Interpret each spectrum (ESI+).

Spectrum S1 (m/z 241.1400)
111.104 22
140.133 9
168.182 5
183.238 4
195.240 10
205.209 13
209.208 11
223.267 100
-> No annotation. tR 315 s.

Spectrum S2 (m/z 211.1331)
107.085 10 C8H11+ (C4H8O3 lost)
109.065 6 C7H9O+ (C5H10O2 lost)
109.101 7 C8H13+ (C4H6O3 lost)
115.075 6 C6H11O2+ (C6H8O lost)
119.085 7 C9H11+ (C3H8O3 lost)
123.080 13 C8H11O+ (C4H8O2 lost)
123.117 9 C9H15+ (C3H4O3 lost)
125.096 6 C8H13O+ (C4H6O2 lost)
133.101 6 C10H13+ (C2H6O3 lost)
137.096 30 C9H13O+ (C3H6O2 lost)
147.117 29 C11H15+ (CH2O2 + H2O lost)
151.112 100 C10H15O+ (C2H4O2 lost)
153.091 16 C9H13O2+ (C3H6O lost)
165.127 24 C11H17O+ (CH2O2 lost)
169.123 6 C10H17O2+ (C2H2O lost)
175.112 16 C12H15O+ (2 H2O lost)
193.122 54 C12H17O2+ (H2O lost)
211.133 74 precursor
-> Ion C12H19O3+, likely [M+H]+ of C12H18O3; structure open. (p = 0.84). tR 325 s.

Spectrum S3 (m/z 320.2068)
97.065 18 C6H9O+
99.044 19 C5H7O2+
99.081 9 C6H11O+
101.060 9 C5H9O2+
113.060 100 C6H9O2+
115.075 9 C6H11O2+
123.080 12 C8H11O+ (C7H19NO5 lost)
125.095 9 C8H13O+ (C7H17NO5 lost)
127.076 22 C7H11O2+ (C8H19NO4 lost)
139.075 11 C8H11O2+ (C7H19NO4 lost)
139.112 6 C9H15O+ (C6H15NO5 lost)
140.143 11
145.094 5
166.870 5
183.191 5
274.897 7
-> Ion C15H30NO6+, likely [M+NH4]+ of C15H26O6; structure open. (p = 0.92). tR 262 s.
Ranked candidates for C15H26O6 [M+NH4]+: CC1(C)OCC(C2OC(C)(C)OC2C2COC(C)(C)O2)O1 10%; something else 90%

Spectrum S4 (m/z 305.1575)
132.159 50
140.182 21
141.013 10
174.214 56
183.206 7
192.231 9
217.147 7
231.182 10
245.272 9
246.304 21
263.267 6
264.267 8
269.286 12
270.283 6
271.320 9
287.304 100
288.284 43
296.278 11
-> Unknown. tR 238 s.

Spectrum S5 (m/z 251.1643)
111.044 12 C6H7O2+ (C9H16O lost)
113.060 17 C6H9O2+ (C9H14O lost)
119.085 10 C9H11+ (C6H12O3 lost)
121.101 12 C9H13+ (C6H10O3 lost)
123.080 85 C8H11O+ (C7H12O2 lost)
137.096 11 C9H13O+ (C6H10O2 lost)
147.117 24 C11H15+ (C4H8O3 lost)
151.073 26
159.117 18 C12H15+ (C3H8O3 lost)
175.112 11 C12H15O+ (C3H8O2 lost)
187.148 25 C14H19+ (CH2O2 + H2O lost)
191.143 27 C13H19O+ (C2H4O2 lost)
193.122 12 C12H17O2+ (C3H6O lost)
205.122 11 C13H17O2+ (C2H6O lost)
215.143 12 C15H19O+ (2 H2O lost)
233.117 21
233.153 24 C15H21O2+ (H2O lost)
251.162 100 precursor
-> Ion C15H23O3+, likely [M+H]+ of C15H22O3; structure open. (p = 0.92). tR 304 s.

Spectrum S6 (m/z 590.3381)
117.091 5 C6H13O2+
131.070 8 C6H11O3+
133.050 13 C5H9O4+
133.086 100 C6H13O3+
175.096 6 C8H15O4+
177.112 16 C8H17O4+
221.101 4 C9H17O6+
590.332 10 precursor
-> Ion C25H52NO14+, likely [M+NH4]+ of C25H48O14; structure open. (p = 0.96). tR 278 s.
Ranked candidates: C=COCCOCCOCCOCCOCCOCCOCCOCCOCCOCCOCCOC(=O)O as [M+NH4]+ (in silico) 7%; NCCOCCOCCOCCOCCOCCOCCOCCOCCOCCOCCOCCOC(=O)O as [M+H]+ 6%; C=COC(=O)OCCOCCOCCOCCOCCOCCOCCOCCOCCOCCOCCO as [M+NH4]+ (in silico) 4%; something else 83%

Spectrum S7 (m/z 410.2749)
95.086 35 C7H11+
97.065 100 C6H9O+
99.044 42 C5H7O2+
99.080 9 C6H11O+
101.060 44 C5H9O2+
111.081 22 C7H11O+
113.060 36 C6H9O2+
115.075 24 C6H11O2+
121.102 9 C9H13+
123.080 56 C8H11O+
125.059 10 C7H9O2+
131.070 64 C6H11O3+
137.096 21 C9H13O+
140.143 14
141.091 33 C8H13O2+
157.086 18 C8H13O3+
215.126 10 C11H19O4+ (C8H21NO4 lost)
410.271 12 precursor
-> Ion C19H40NO8+, likely [M+NH4]+ of C19H36O8; structure open. (p = 0.90). tR 257 s.

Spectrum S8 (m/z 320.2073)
95.086 15 C7H11+
97.065 59 C6H9O+
99.044 27 C5H7O2+
99.080 34 C6H11O+
101.060 21 C5H9O2+
107.086 8 C8H11+
109.065 6 C7H9O+
111.081 10 C7H11O+
113.060 100 C6H9O2+
115.076 10 C6H11O2+
123.080 17 C8H11O+ (C7H19NO5 lost)
125.096 13 C8H13O+ (C7H17NO5 lost)
127.075 53 C7H11O2+ (C8H19NO4 lost)
157.086 10 C8H13O3+ (C7H17NO3 lost)
167.107 10 C10H15O2+ (C5H15NO4 lost)
195.102 11
285.168 7 C15H25O5+ (H2O + NH3 lost)
303.169 14
-> Ion C15H30NO6+, likely [M+NH4]+ of C15H26O6; structure open. (p = 0.94). tR 324 s.
Ranked candidates for C15H26O6 [M+NH4]+: CC1(C)OCC(C2OC(C)(C)OC2C2COC(C)(C)O2)O1 12%; something else 88%

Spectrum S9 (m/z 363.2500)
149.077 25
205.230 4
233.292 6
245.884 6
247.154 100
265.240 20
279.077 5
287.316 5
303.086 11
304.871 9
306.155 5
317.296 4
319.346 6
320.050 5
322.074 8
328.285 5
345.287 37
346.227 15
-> Unassigned. tR 147 s.

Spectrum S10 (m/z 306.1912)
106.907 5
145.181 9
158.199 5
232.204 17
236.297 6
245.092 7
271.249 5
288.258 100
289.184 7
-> No confident match or formula. tR 219 s.

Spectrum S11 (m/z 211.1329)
107.086 7 C8H11+ (C4H8O3 lost)
109.101 5 C8H13+ (C4H6O3 lost)
115.075 5 C6H11O2+ (C6H8O lost)
119.086 6 C9H11+ (C3H8O3 lost)
123.080 10 C8H11O+ (C4H8O2 lost)
123.117 8 C9H15+ (C3H4O3 lost)
137.096 5 C9H13O+ (C3H6O2 lost)
147.117 31 C11H15+ (CH2O2 + H2O lost)
151.112 100 C10H15O+ (C2H4O2 lost)
153.091 4 C9H13O2+ (C3H6O lost)
165.127 14 C11H17O+ (CH2O2 lost)
175.112 15 C12H15O+ (2 H2O lost)
193.122 43 C12H17O2+ (H2O lost)
211.132 37 precursor
-> Ion C12H19O3+, likely [M+H]+ of C12H18O3; structure open. (p = 0.85). tR 262 s.

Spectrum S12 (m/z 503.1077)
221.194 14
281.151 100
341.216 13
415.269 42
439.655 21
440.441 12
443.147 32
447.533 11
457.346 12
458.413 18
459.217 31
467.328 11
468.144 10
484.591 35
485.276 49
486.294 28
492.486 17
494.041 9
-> Unknown. tR 51 s.

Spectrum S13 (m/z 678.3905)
113.060 5 C6H9O2+
115.075 6 C6H11O2+
117.091 6 C6H13O2+
131.070 11 C6H11O3+
133.050 11 C5H9O4+
133.086 100 C6H13O3+
175.096 5 C8H15O4+
177.112 18 C8H17O4+
678.393 4 precursor
-> Ion C29H60NO16+, likely [M+NH4]+ of C29H56O16; structure open. (p = 0.92). tR 281 s.
Ranked candidates for C29H56O16 [M+NH4]+: C=COCCOCCOCCOCCOCCOCCOCCOCCOCCOCCOCCOCCOCCOC(=O)O (in silico) 7%; CC(C)(C)OC(=O)COCCOCCOCCOCCOCCOCCOCCOCCOCCOCCOCCOC(=O)O (in silico) 5%; something else 88%

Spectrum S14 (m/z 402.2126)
123.117 29 C9H15+
144.102 4 C7H14NO2+
145.049 7 C6H9O4+
162.076 7 C6H12NO4+
202.107 100 C9H16NO4+
228.123 5 C11H18NO4+ (C8H14O4 lost)
402.210 19 precursor
-> Ion C19H32NO8+, likely [M+H]+ of C19H31NO8; structure open. Class: Carboxylic acids and derivatives. (p = 0.96). tR 165 s.
Ranked candidates for C19H31NO8 [M+H]+: CC1(C)CC(OC(=O)CCC(=O)O)CC(C)(C)N1CCOC(=O)CCC(=O)O (in silico) 22%; something else 78%

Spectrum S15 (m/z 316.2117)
102.091 72 C5H12NO+
123.117 18 C9H15+ (C7H15NO5 lost)
316.211 100 precursor
-> Ion C16H30NO5+, likely [M+H]+ of C16H29NO5; structure open. Class: Fatty Acyls. (p = 0.91). tR 281 s.
Ranked candidates for C16H29NO5 [M+H]+: COC(=O)CCC(=O)OCCN1C(C)(C)CC(O)CC1(C)C 11%; CC1(C)CC(OC(=O)CCCC(=O)O)CC(C)(C)N1CCO (in silico) 3%; COC(=O)CCC(=O)OC1CC(C)(C)N(CCO)C(C)(C)C1 (in silico) 3%; something else 83%

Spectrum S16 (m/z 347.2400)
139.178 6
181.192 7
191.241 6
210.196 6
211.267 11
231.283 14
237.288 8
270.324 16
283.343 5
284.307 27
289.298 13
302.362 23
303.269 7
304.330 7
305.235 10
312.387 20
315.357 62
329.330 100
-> No annotation. tR 302 s.

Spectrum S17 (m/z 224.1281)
93.070 11 C7H9+ (C5H9NO3 lost)
121.065 14 C8H9O+ (C4H9NO2 lost)
165.054 37 C9H9O3+ (C3H9N lost)
206.117 3 C12H16NO2+ (H2O lost)
224.128 100 precursor
-> Ion formula C12H18NO3+; adduct and structure open. (p = 1.00). tR 95 s.

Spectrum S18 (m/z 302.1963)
102.091 42 C5H12NO+
123.117 12 C9H15+ (C6H13NO5 lost)
202.107 4 C9H16NO4+ (C6H12O lost)
302.196 100 precursor
-> Ion C15H28NO5+, likely [M+H]+ of C15H27NO5; structure open. (p = 0.96). tR 169 s.
Ranked candidates for C15H27NO5 [M+H]+: CC1(C)CC(OC(=O)CCC(=O)O)CC(C)(C)N1CCO 58%; CC1(C)CC(O)CC(C)(C)N1CCOC(=O)CCC(=O)O 5%; CCON1C(C)(C)CC(OC(=O)CCC(=O)O)CC1(C)C 4%; CC(O)N1C(C)(C)CC(OC(=O)CCC(=O)O)CC1(C)C 3%; something else 30%

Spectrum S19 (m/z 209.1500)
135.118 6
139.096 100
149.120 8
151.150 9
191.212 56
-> No confident match or formula. tR 277 s.

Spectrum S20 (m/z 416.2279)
123.117 33 C9H15+
162.076 6 C6H12NO4+
176.092 4 C7H14NO4+
202.107 100 C9H16NO4+
216.123 69 C10H18NO4+
416.228 84 precursor
-> Ion C20H34NO8+, likely [M+H]+ of C20H33NO8; structure open. (p = 0.94). tR 240 s.
Ranked candidates for C20H33NO8 [M+H]+: COC(=O)CCC(=O)OCCN1C(C)(C)CC(OC(=O)CCC(=O)O)CC1(C)C (in silico) 17%; something else 83%

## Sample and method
Source: Homo sapiens
Mass spectrometer: LTQ Orbitrap Velos
Study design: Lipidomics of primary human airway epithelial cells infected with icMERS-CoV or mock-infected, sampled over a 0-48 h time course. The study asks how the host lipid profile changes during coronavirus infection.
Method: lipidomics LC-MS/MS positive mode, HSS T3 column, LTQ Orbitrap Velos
Material: primary human airway epithelial cells
Treatment: mock infection
Time: 48 h
Dataset: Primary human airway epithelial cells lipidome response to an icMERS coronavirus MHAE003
